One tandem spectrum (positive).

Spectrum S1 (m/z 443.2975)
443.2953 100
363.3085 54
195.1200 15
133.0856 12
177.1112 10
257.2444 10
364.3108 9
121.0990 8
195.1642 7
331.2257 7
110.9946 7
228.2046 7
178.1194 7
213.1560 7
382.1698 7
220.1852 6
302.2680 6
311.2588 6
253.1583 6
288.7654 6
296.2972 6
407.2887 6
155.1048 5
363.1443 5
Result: Ion C22H44NaO7+, likely [M+Na]+ of C22H44O7; structure open. Class: Fatty Acyls. Another ion of the same compound would help confirm this. Observed at 6.3 min.
Peaks:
  443.2953: precursor
  363.3085: C20H43O5+
  311.2588: C19H35O3+
  257.2444: C16H33O2+
  195.1200: C8H19O5+
  177.1112: C8H17O4+
  133.0856: C6H13O3+

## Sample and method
Organism or sample type: Homo sapiens
Mass spectrometer: maXis
Material: skin swab
Project: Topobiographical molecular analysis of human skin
